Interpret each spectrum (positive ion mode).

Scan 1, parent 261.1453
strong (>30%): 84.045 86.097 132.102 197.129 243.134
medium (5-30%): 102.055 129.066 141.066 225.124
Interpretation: Likely formula C11H20N2O5 ([M+H]+, ion C11H21N2O5+). Elutes at 62 s.
Candidates for C11H20N2O5 [M+H]+, with the chance of each: Glu-Leu, CC(C)CC(NC(=O)C(N)CCC(=O)O)C(=O)O, p=50%; glutamylisoleucine, CCC(C)C(NC(=O)C(N)CCC(=O)O)C(=O)O, p=4%; something else, p=46%
Peak assignments: m/z 84.045 C4H6NO+; m/z 86.097 C5H12N+; m/z 102.055 C4H8NO2+; m/z 129.066 C5H9N2O2+; m/z 132.102 C6H14NO2+; m/z 141.066 C6H9N2O2+; m/z 197.129 C10H17N2O2+ loss of CH2O2 + H2O; m/z 225.124 C11H17N2O3+ loss of 2 H2O; m/z 243.134 C11H19N2O4+ loss of H2O

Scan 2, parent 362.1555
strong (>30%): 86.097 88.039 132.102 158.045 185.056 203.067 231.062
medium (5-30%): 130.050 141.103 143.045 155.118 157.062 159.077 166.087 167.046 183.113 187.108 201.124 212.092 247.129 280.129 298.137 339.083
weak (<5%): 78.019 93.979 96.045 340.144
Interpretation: Likely formula C14H23N3O8 ([M+H]+, ion C14H24N3O8+). Elutes at 62 s.
Candidates for C14H23N3O8 [M+H]+, with the chance of each: Asp-Asp-Leu, CC(C)CC(NC(=O)C(CC(=O)O)NC(=O)C(N)CC(=O)O)C(=O)O, p=14%; Asp-Asp-Ile, CCC(C)C(NC(=O)C(CC(=O)O)NC(=O)C(N)CC(=O)O)C(=O)O, p=13%; something else, p=73%
Peak assignments: m/z 86.097 C5H12N+; m/z 88.039 C3H6NO2+; m/z 96.045 C5H6NO+; m/z 130.050 C5H8NO3+; m/z 132.102 C6H14NO2+; m/z 141.103 C7H13N2O+; m/z 143.045 C5H7N2O3+; m/z 155.118 C8H15N2O+; m/z 157.062 C6H9N2O3+; m/z 158.045 C6H8NO4+; m/z 159.077 C6H11N2O3+; m/z 166.087 C9H12NO2+; m/z 167.046 C7H7N2O3+; m/z 183.113 C9H15N2O2+; m/z 185.056 C7H9N2O4+; m/z 187.108 C8H15N2O3+; m/z 201.124 C9H17N2O3+; m/z 203.067 C7H11N2O5+; m/z 212.092 C10H14NO4+; m/z 231.062 C8H11N2O6+; m/z 247.129 C10H19N2O5+; m/z 280.129 C13H18N3O4+ loss of CH6O4

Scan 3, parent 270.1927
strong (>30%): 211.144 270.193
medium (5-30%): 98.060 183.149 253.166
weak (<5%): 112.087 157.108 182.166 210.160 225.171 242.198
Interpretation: The ion is C12H24N5O2+. Elutes at 63 s.
Peak assignments: m/z 98.060 C5H8NO+; m/z 157.108 C6H13N4O+; m/z 183.149 C10H19N2O+ loss of C2H5N3O; m/z 211.144 C11H19N2O2+ loss of CH5N3; m/z 242.198 C11H24N5O+ loss of CO; m/z 253.166 C12H21N4O2+ loss of NH3; m/z 270.193 C12H24N5O2+ precursor

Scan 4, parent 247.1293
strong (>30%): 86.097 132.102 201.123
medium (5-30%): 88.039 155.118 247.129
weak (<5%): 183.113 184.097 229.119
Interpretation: The ion is C10H19N2O5+. May be an in-source fragment. Elutes at 63 s.
Peak assignments: m/z 86.097 C5H12N+; m/z 88.039 C3H6NO2+; m/z 132.102 C6H14NO2+; m/z 155.118 C8H15N2O+ loss of C2H4O4; m/z 184.097 C9H14NO3+ loss of CH5NO2; m/z 201.123 C9H17N2O3+ loss of CH2O2; m/z 229.119 C10H17N2O4+ loss of H2O; m/z 247.129 C10H19N2O5+ precursor

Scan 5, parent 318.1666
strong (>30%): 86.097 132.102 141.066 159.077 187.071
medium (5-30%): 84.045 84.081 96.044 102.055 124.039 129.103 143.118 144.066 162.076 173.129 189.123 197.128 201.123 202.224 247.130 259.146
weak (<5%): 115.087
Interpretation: Likely formula C13H23N3O6 ([M+H]+, ion C13H24N3O6+). Elutes at 65 s.
Peak assignments: m/z 84.045 C4H6NO+; m/z 84.081 C5H10N+; m/z 86.097 C5H12N+; m/z 96.044 C5H6NO+; m/z 102.055 C4H8NO2+; m/z 115.087 C5H11N2O+; m/z 124.039 C6H6NO2+; m/z 129.103 C6H13N2O+; m/z 132.102 C6H14NO2+; m/z 141.066 C6H9N2O2+; m/z 143.118 C7H15N2O+; m/z 144.066 C6H10NO3+; m/z 159.077 C6H11N2O3+; m/z 162.076 C6H12NO4+; m/z 173.129 C8H17N2O2+; m/z 187.071 C7H11N2O4+; m/z 189.123 C8H17N2O3+; m/z 197.128 C10H17N2O2+; m/z 201.123 C9H17N2O3+; m/z 247.130 C10H19N2O5+ loss of C3H5NO

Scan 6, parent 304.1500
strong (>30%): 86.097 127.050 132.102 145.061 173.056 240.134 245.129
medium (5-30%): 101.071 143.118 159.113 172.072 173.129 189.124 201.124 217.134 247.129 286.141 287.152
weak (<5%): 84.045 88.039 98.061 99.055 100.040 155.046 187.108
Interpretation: Likely formula C12H21N3O6 ([M+H]+, ion C12H22N3O6+). Class: Polypeptides. Elutes at 65 s.
Candidates for C12H21N3O6 [M+H]+, with the chance of each: Asp-Gly-Leu, CC(C)CC(NC(=O)CNC(=O)C(N)CC(=O)O)C(=O)O, p=16%; Asp-Gly-Ile, CCC(C)C(NC(=O)CNC(=O)C(N)CC(=O)O)C(=O)O, p=9%; something else, p=75%
Peak assignments: m/z 86.097 C5H12N+; m/z 88.039 C3H6NO2+; m/z 98.061 C5H8NO+; m/z 100.040 C4H6NO2+; m/z 101.071 C4H9N2O+; m/z 127.050 C5H7N2O2+; m/z 132.102 C6H14NO2+; m/z 143.118 C7H15N2O+; m/z 145.061 C5H9N2O3+; m/z 159.113 C7H15N2O2+; m/z 172.072 C6H10N3O3+; m/z 173.056 C6H9N2O4+; m/z 173.129 C8H17N2O2+; m/z 189.124 C8H17N2O3+; m/z 201.124 C9H17N2O3+; m/z 240.134 C11H18N3O3+ loss of CH2O2 + H2O; m/z 247.129 C10H19N2O5+ loss of C2H3NO; m/z 286.141 C12H20N3O5+ loss of H2O

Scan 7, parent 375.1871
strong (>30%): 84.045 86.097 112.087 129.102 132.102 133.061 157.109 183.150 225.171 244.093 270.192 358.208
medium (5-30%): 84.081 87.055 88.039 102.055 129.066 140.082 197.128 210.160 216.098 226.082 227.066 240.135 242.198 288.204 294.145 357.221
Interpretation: Likely formula C15H26N4O7 ([M+H]+, ion C15H27N4O7+). Elutes at 65 s.
Peak assignments: m/z 84.045 C4H6NO+; m/z 84.081 C5H10N+; m/z 86.097 C5H12N+; m/z 87.055 C3H7N2O+; m/z 88.039 C3H6NO2+; m/z 102.055 C4H8NO2+; m/z 112.087 C5H10N3+; m/z 129.066 C5H9N2O2+; m/z 129.102 C6H13N2O+; m/z 132.102 C6H14NO2+; m/z 133.061 C4H9N2O3+; m/z 140.082 C6H10N3O+; m/z 157.109 C6H13N4O+; m/z 183.150 C10H19N2O+; m/z 197.128 C10H17N2O2+; m/z 210.160 C11H20N3O+; m/z 216.098 C8H14N3O4+; m/z 225.171 C11H21N4O+; m/z 226.082 C9H12N3O4+; m/z 227.066 C9H11N2O5+; m/z 240.135 C11H18N3O3+; m/z 244.093 C9H14N3O5+; m/z 294.145 C14H20N3O4+ loss of CH7NO3

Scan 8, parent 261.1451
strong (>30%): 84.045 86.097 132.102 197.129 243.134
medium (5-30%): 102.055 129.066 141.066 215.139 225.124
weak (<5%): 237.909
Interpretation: Likely formula C11H20N2O5 ([M+H]+, ion C11H21N2O5+). Elutes at 67 s.
Candidates for C11H20N2O5 [M+H]+, with the chance of each: Glu-Leu, CC(C)CC(NC(=O)C(N)CCC(=O)O)C(=O)O, p=50%; glutamylisoleucine, CCC(C)C(NC(=O)C(N)CCC(=O)O)C(=O)O, p=4%; something else, p=46%
Peak assignments: m/z 84.045 C4H6NO+; m/z 86.097 C5H12N+; m/z 102.055 C4H8NO2+; m/z 129.066 C5H9N2O2+; m/z 132.102 C6H14NO2+; m/z 141.066 C6H9N2O2+; m/z 197.129 C10H17N2O2+ loss of CH2O2 + H2O; m/z 215.139 C10H19N2O3+ loss of CH2O2; m/z 225.124 C11H17N2O3+ loss of 2 H2O; m/z 243.134 C11H19N2O4+ loss of H2O

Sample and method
Organism or sample type: Bacillus subtilis
Instrument: Q Exactive
Study: Bacillus-Fungus interaction IV
Repository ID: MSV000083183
